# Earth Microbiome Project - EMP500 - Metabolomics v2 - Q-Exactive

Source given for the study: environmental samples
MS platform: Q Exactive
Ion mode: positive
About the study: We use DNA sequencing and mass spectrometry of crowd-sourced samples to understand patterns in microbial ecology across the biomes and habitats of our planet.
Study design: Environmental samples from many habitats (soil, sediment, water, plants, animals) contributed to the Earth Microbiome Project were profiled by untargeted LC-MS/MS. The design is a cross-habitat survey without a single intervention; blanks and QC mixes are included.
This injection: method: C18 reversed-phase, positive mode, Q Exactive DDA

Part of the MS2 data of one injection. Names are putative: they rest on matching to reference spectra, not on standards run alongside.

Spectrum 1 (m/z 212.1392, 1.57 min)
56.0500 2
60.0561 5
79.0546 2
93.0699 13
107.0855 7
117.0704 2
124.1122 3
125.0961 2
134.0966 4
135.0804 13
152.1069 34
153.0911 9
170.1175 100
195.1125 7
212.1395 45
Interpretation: Composition C10H18N3O2+; not identified further.
Peak formulas, by exact mass: 212.1395: C10H18N3O2+ precursor | 195.1125: C10H15N2O2+ (loss of NH3) | 170.1175: C9H16NO2+ (loss of CH2N2) | 153.0911: C9H13O2+ (loss of CH5N3) | 152.1069: C9H14NO+ (loss of CH4N2O) | 135.0804: C9H11O+ (loss of CH7N3O) | 107.0855: C8H11+ (loss of C2H7N3O2) | 93.0699: C7H9+ (loss of C3H9N3O2)

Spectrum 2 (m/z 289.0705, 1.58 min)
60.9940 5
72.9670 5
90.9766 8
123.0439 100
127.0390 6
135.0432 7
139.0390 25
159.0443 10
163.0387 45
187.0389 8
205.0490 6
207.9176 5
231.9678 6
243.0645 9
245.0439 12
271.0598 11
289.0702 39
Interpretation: C15H13O6+; most likely C15H12O6 as [M+H]+. No structure assigned.
Possible structures (probability): O=C1Cc2c(O)cc(O)cc2OC1c1ccc(O)c(O)c1 as [M+H]+ 0.10 | Leucocyanidin, Oc1cc(O)c2c(c1)OC(c1ccc(O)c(O)c1)C(O)C2O as [M+H-H2O]+ 0.06 | something else 0.84
Peak formulas, by exact mass: 289.0702: C15H13O6+ precursor | 271.0598: C15H11O5+ (loss of H2O) | 245.0439: C13H9O5+ (loss of C2H4O) | 243.0645: C14H11O4+ (loss of CH2O2) | 205.0490: C11H9O4+ (loss of C4H4O2) | 187.0389: C11H7O3+ (loss of C4H6O3) | 163.0387: C9H7O3+ (loss of C6H6O3) | 159.0443: C10H7O2+ (loss of C5H6O4) | 139.0390: C7H7O3+ (loss of C8H6O3) | 135.0432: C8H7O2+ (loss of C7H6O4) | 127.0390: C6H7O3+ (loss of C9H6O3) | 123.0439: C7H7O2+ (loss of C8H6O4)

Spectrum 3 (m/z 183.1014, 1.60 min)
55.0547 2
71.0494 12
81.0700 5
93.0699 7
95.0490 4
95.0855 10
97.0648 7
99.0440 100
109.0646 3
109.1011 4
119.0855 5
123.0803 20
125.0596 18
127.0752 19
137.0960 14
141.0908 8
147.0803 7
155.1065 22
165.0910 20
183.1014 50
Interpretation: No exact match. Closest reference: 4-Hydroxy-6-methyl-2-pyrone, Cc1cc(O)cc(=O)o1 ([M+H]+ 127.0390), shifted by +56.0626 (+C4H8). So [M+H]+ of C10H14O3. The scaffold is a hypothesis.
Peak formulas, by exact mass: 183.1014: C10H15O3+ precursor | 165.0910: C10H13O2+ (loss of H2O) | 155.1065: C9H15O2+ (loss of CO) | 141.0908: C8H13O2+ (loss of C2H2O) | 137.0960: C9H13O+ (loss of CH2O2) | 125.0596: C7H9O2+ (loss of C3H6O) | 123.0803: C8H11O+ (loss of C2H4O2) | 109.1011: C8H13+ (loss of C2H2O3) | 99.0440: C5H7O2+ (loss of C5H8O) | 71.0494: C4H7O+ (loss of C6H8O2)

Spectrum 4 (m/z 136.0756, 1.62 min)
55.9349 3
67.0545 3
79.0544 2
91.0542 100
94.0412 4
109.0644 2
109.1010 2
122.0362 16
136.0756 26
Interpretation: Composition C8H10NO+; not identified further.
Peak formulas, by exact mass: 136.0756: C8H10NO+ precursor | 91.0542: C7H7+ (loss of CH3NO)

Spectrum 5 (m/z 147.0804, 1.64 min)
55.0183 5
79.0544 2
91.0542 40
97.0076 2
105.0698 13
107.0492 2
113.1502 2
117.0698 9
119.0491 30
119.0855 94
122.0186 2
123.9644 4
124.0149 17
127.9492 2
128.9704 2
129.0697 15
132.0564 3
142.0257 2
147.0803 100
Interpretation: Composition C10H11O+; not identified further.
Peak formulas, by exact mass: 147.0803: C10H11O+ precursor | 129.0697: C10H9+ (loss of H2O) | 119.0855: C9H11+ (loss of CO) | 119.0491: C8H7O+ (loss of C2H4) | 117.0698: C9H9+ (loss of CH2O) | 105.0698: C8H9+ (loss of C2H2O) | 91.0542: C7H7+ (loss of C3H4O) | 55.0183: C3H3O+ (loss of C7H8)

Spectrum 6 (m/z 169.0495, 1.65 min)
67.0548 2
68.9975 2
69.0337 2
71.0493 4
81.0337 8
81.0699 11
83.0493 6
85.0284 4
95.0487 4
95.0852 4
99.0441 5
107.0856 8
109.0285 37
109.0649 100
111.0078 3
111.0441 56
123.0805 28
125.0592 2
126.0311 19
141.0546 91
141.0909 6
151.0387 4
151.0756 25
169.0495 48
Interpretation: Composition C8H9O4+; not identified further.
Peak formulas, by exact mass: 169.0495: C8H9O4+ precursor | 141.0546: C7H9O3+ (loss of CO) | 126.0311: C6H6O3+• | 111.0441: C6H7O2+ (loss of C2H2O2) | 109.0285: C6H5O2+ (loss of C2H4O2) | 99.0441: C5H7O2+ (loss of C3H2O2) | 83.0493: C5H7O+ (loss of C3H2O3) | 81.0699: C6H9+ (loss of C2O4) | 81.0337: C5H5O+ (loss of C3H4O3)

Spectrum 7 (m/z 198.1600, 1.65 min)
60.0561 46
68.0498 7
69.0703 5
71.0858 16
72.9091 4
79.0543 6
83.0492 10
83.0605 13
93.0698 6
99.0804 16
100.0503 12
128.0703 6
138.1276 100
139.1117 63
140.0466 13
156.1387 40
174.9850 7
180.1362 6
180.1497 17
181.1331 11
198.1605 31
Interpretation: Composition C10H20N3O+; not identified further.
Peak formulas, by exact mass: 198.1605: C10H20N3O+ precursor | 181.1331: C10H17N2O+ (loss of NH3) | 180.1497: C10H18N3+ (loss of H2O) | 156.1387: C9H18NO+ (loss of CH2N2) | 139.1117: C9H15O+ (loss of CH5N3) | 138.1276: C9H16N+ (loss of CH4N2O) | 100.0503: C3H6N3O+ (loss of C7H14) | 99.0804: C6H11O+ (loss of C4H9N3) | 93.0698: C7H9+ (loss of C3H11N3O) | 83.0605: C4H7N2+ (loss of C6H13NO) | 83.0492: C5H7O+ (loss of C5H13N3) | 79.0543: C6H7+ (loss of C4H13N3O) | 71.0858: C5H11+ (loss of C5H9N3O) | 69.0703: C5H9+ (loss of C5H11N3O) | 68.0498: C4H6N+ (loss of C6H14N2O)

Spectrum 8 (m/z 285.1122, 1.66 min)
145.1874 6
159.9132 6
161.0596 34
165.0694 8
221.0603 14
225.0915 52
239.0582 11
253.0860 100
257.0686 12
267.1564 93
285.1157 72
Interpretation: Composition C17H17O4+; not identified further.
Peak formulas, by exact mass: 253.0860: C16H13O3+ (loss of CH4O) | 225.0915: C15H13O2+ (loss of C2H4O2) | 221.0603: C15H9O2+ (loss of C2H8O2) | 165.0694: C13H9+ (loss of C4H8O4) | 161.0596: C10H9O2+ (loss of C7H8O2)

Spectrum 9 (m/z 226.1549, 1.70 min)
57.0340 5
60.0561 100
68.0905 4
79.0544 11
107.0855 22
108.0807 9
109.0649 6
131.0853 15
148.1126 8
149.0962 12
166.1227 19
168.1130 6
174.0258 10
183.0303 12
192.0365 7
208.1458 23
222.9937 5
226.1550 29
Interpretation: C11H20N3O2+; most likely C11H19N3O2 as [M+H]+. No structure assigned.
Peak formulas, by exact mass: 226.1550: C11H20N3O2+ precursor | 168.1130: C8H14N3O+ (loss of C3H6O) | 166.1227: C10H16NO+ (loss of CH4N2O) | 149.0962: C10H13O+ (loss of CH7N3O) | 148.1126: C10H14N+ (loss of CH6N2O2) | 131.0853: C10H11+ (loss of CH9N3O2) | 109.0649: C7H9O+ (loss of C4H11N3O) | 108.0807: C7H10N+ (loss of C4H10N2O2) | 107.0855: C8H11+ (loss of C3H9N3O2) | 79.0544: C6H7+ (loss of C5H13N3O2) | 57.0340: C3H5O+ (loss of C8H15N3O)

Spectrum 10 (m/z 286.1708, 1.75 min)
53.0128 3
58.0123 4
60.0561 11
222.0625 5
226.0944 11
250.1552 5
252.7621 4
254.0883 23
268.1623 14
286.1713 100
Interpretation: Not annotated.

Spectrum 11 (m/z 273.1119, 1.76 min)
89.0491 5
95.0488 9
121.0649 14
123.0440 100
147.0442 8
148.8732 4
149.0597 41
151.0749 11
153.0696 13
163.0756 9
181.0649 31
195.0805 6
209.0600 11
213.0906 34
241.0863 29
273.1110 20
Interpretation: C16H17O4+; most likely C16H16O4 as [M+H]+. No structure assigned. Likely class: Stilbenes.
Possible structures for C16H16O4 [M+H]+ (probability): 3,3'-dimethoxystilbene-4,4'-diol, COc1cc(C=Cc2ccc(O)c(OC)c2)ccc1O 0.30 | COc1ccc(C=Cc2ccc(OC)c(O)c2)cc1O 0.07 | COc1cc(C=Cc2cccc(OC)c2O)ccc1O 0.06 | something else 0.57
Peak formulas, by exact mass: 273.1110: C16H17O4+ precursor | 241.0863: C15H13O3+ (loss of CH4O) | 213.0906: C14H13O2+ (loss of C2H4O2) | 209.0600: C14H9O2+ (loss of C2H8O2) | 195.0805: C14H11O+ (loss of C2H6O3) | 181.0649: C13H9O+ (loss of C3H8O3) | 163.0756: C10H11O2+ (loss of C6H6O2) | 153.0696: C12H9+ (loss of C4H8O4) | 151.0749: C9H11O2+ (loss of C7H6O2) | 149.0597: C9H9O2+ (loss of C7H8O2) | 147.0442: C9H7O2+ (loss of C7H10O2) | 123.0440: C7H7O2+ (loss of C9H10O2) | 121.0649: C8H9O+ (loss of C8H8O3) | 95.0488: C6H7O+ (loss of C10H10O3)

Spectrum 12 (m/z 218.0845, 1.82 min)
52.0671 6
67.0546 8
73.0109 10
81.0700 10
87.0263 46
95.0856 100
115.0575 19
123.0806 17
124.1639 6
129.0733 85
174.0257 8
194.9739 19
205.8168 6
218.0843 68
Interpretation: Composition C9H16NO3S+; not identified further.
Peak formulas, by exact mass: 218.0843: C9H16NO3S+ precursor | 129.0733: C7H13S+ (loss of C2H3NO3) | 123.0806: C8H11O+ (loss of CH5NO2S) | 115.0575: C6H11S+ (loss of C3H5NO3) | 95.0856: C7H11+ (loss of C2H5NO3S) | 87.0263: C4H7S+ (loss of C5H9NO3) | 81.0700: C6H9+ (loss of C3H7NO3S) | 73.0109: C3H5S+ (loss of C6H11NO3) | 67.0546: C5H7+ (loss of C4H9NO3S)

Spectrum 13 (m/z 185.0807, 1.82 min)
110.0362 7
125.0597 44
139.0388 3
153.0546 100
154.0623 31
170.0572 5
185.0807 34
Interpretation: Neutral formula C9H12O4 ([M+H]+); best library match 3,4,5-Trimethoxyphenol, SMILES COc1cc(O)cc(OC)c1OC. Belongs to Benzenoids > Phenols.
Peak formulas, by exact mass: 185.0807: C9H13O4+ precursor | 154.0623: C8H10O3+• | 153.0546: C8H9O3+ (loss of CH4O) | 139.0388: C7H7O3+ (loss of C2H6O) | 125.0597: C7H9O2+ (loss of C2H4O2)

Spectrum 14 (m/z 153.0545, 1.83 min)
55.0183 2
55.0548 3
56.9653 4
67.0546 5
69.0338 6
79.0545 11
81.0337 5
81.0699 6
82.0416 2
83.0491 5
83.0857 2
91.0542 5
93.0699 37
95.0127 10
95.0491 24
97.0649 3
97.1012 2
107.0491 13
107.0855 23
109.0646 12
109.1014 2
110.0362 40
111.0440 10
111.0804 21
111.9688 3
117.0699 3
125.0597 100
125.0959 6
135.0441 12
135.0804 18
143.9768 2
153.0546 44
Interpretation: Composition C8H9O3+; not identified further. May be an in-source fragment.
Peak formulas, by exact mass: 153.0546: C8H9O3+ precursor | 135.0441: C8H7O2+ (loss of H2O) | 125.0597: C7H9O2+ (loss of CO) | 111.0440: C6H7O2+ (loss of C2H2O) | 110.0362: C6H6O2+• | 109.0646: C7H9O+ (loss of CO2) | 107.0491: C7H7O+ (loss of CH2O2) | 95.0491: C6H7O+ (loss of C2H2O2) | 95.0127: C5H3O2+ (loss of C3H6O) | 91.0542: C7H7+ (loss of CH2O3) | 83.0491: C5H7O+ (loss of C3H2O2) | 81.0699: C6H9+ (loss of C2O3) | 81.0337: C5H5O+ (loss of C3H4O2) | 79.0545: C6H7+ (loss of C2H2O3) | 69.0338: C4H5O+ (loss of C4H4O2) | 67.0546: C5H7+ (loss of C3H2O3)

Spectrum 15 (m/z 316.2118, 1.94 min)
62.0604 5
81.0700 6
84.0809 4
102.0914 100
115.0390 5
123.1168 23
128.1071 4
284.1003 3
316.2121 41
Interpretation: C16H30NO5+; most likely C16H29NO5 as [M+H]+. No structure assigned. Likely class: Fatty Acyls.
Possible structures for C16H29NO5 [M+H]+ (probability): COC(=O)CCC(=O)OCCN1C(C)(C)CC(O)CC1(C)C 0.11 | CC1(C)CC(OC(=O)CCCC(=O)O)CC(C)(C)N1CCO (in silico) 0.03 | COC(=O)CCC(=O)OC1CC(C)(C)N(CCO)C(C)(C)C1 (in silico) 0.03 | something else 0.83
Peak formulas, by exact mass: 316.2121: C16H30NO5+ precursor | 123.1168: C9H15+ (loss of C7H15NO5) | 115.0390: C5H7O3+ | 102.0914: C5H12NO+ | 81.0700: C6H9+ | 62.0604: C2H8NO+

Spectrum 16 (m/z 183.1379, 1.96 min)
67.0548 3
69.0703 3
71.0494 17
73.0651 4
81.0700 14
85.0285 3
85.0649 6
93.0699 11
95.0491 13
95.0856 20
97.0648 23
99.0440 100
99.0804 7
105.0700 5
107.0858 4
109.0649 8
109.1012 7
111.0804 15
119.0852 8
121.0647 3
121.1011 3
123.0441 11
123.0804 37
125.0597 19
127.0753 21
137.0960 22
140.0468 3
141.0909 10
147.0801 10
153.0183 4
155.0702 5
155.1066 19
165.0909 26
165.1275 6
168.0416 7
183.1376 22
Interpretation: Composition C11H19O2+; not identified further.
Peak formulas, by exact mass: 183.1376: C11H19O2+ precursor | 165.1275: C11H17O+ (loss of H2O) | 155.1066: C9H15O2+ (loss of C2H4) | 141.0909: C8H13O2+ (loss of C3H6) | 137.0960: C9H13O+ (loss of C2H6O) | 127.0753: C7H11O2+ (loss of C4H8) | 125.0597: C7H9O2+ (loss of C4H10) | 123.0804: C8H11O+ (loss of C3H8O) | 119.0852: C9H11+ (loss of C2H8O2) | 111.0804: C7H11O+ (loss of C4H8O) | 109.1012: C8H13+ (loss of C3H6O2) | 109.0649: C7H9O+ (loss of C4H10O) | 105.0700: C8H9+ (loss of C3H10O2) | 99.0804: C6H11O+ (loss of C5H8O) | 99.0440: C5H7O2+ (loss of C6H12) | 97.0648: C6H9O+ (loss of C5H10O) | 95.0856: C7H11+ (loss of C4H8O2) | 95.0491: C6H7O+ (loss of C5H12O) | 93.0699: C7H9+ (loss of C4H10O2) | 85.0649: C5H9O+ (loss of C6H10O) | 81.0700: C6H9+ (loss of C5H10O2) | 73.0651: C4H9O+ (loss of C7H10O) | 71.0494: C4H7O+ (loss of C7H12O)

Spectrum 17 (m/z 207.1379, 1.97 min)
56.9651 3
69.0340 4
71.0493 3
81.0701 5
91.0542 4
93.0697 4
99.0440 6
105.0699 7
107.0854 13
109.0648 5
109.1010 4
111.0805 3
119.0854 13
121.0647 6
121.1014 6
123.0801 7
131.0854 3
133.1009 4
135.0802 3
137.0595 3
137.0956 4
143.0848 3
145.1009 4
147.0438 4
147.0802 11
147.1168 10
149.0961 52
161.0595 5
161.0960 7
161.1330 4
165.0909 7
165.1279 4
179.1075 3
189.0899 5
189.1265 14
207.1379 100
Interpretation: Composition C13H19O2+; not identified further.
Peak formulas, by exact mass: 207.1379: C13H19O2+ precursor | 189.1265: C13H17O+ (loss of H2O) | 179.1075: C11H15O2+ (loss of C2H4) | 165.1279: C11H17O+ (loss of C2H2O) | 165.0909: C10H13O2+ (loss of C3H6) | 161.1330: C12H17+ (loss of CH2O2) | 161.0960: C11H13O+ (loss of C2H6O) | 149.0961: C10H13O+ (loss of C3H6O) | 147.1168: C11H15+ (loss of C2H4O2) | 147.0802: C10H11O+ (loss of C3H8O) | 145.1009: C11H13+ (loss of C2H6O2) | 143.0848: C11H11+ (loss of C2H8O2) | 137.0956: C9H13O+ (loss of C4H6O) | 137.0595: C8H9O2+ (loss of C5H10) | 135.0802: C9H11O+ (loss of C4H8O) | 133.1009: C10H13+ (loss of C3H6O2) | 131.0854: C10H11+ (loss of C3H8O2) | 123.0801: C8H11O+ (loss of C5H8O) | 121.1014: C9H13+ (loss of C4H6O2) | 121.0647: C8H9O+ (loss of C5H10O) | 119.0854: C9H11+ (loss of C4H8O2) | 111.0805: C7H11O+ (loss of C6H8O) | 109.1010: C8H13+ (loss of C5H6O2) | 109.0648: C7H9O+ (loss of C6H10O) | 107.0854: C8H11+ (loss of C5H8O2) | 105.0699: C8H9+ (loss of C5H10O2) | 99.0440: C5H7O2+ (loss of C8H12) | 93.0697: C7H9+ (loss of C6H10O2) | 91.0542: C7H7+ (loss of C6H12O2) | 81.0701: C6H9+ (loss of C7H10O2) | 71.0493: C4H7O+ (loss of C9H12O) | 69.0340: C4H5O+ (loss of C9H14O)

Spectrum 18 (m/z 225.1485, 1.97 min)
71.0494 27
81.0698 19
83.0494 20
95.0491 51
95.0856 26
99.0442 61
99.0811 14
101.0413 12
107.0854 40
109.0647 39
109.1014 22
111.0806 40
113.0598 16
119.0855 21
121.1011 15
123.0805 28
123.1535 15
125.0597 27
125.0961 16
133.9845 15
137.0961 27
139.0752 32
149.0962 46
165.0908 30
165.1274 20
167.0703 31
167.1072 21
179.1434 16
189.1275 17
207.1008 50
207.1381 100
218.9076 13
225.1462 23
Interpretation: C13H21O3+; most likely C13H20O3 as [M+H]+. No structure assigned.
Peak formulas, by exact mass: 225.1462: C13H21O3+ precursor | 207.1381: C13H19O2+ (loss of H2O) | 189.1275: C13H17O+ (loss of 2 H2O) | 179.1434: C12H19O+ (loss of CH2O2) | 167.1072: C10H15O2+ (loss of C3H6O) | 167.0703: C9H11O3+ (loss of C4H10) | 165.1274: C11H17O+ (loss of C2H4O2) | 165.0908: C10H13O2+ (loss of C3H8O) | 149.0962: C10H13O+ (loss of C3H8O2) | 139.0752: C8H11O2+ (loss of C5H10O) | 137.0961: C9H13O+ (loss of C4H8O2) | 125.0961: C8H13O+ (loss of C5H8O2) | 125.0597: C7H9O2+ (loss of C6H12O) | 123.0805: C8H11O+ (loss of C5H10O2) | 121.1011: C9H13+ (loss of C4H8O3) | 119.0855: C9H11+ (loss of C4H10O3) | 113.0598: C6H9O2+ (loss of C7H12O) | 111.0806: C7H11O+ (loss of C6H10O2) | 109.1014: C8H13+ (loss of C5H8O3) | 109.0647: C7H9O+ (loss of C6H12O2) | 107.0854: C8H11+ (loss of C5H10O3) | 99.0811: C6H11O+ (loss of C7H10O2) | 99.0442: C5H7O2+ (loss of C8H14O) | 95.0856: C7H11+ (loss of C6H10O3) | 95.0491: C6H7O+ (loss of C7H14O2) | 83.0494: C5H7O+ (loss of C8H14O2) | 81.0698: C6H9+ (loss of C7H12O3) | 71.0494: C4H7O+ (loss of C9H14O2)
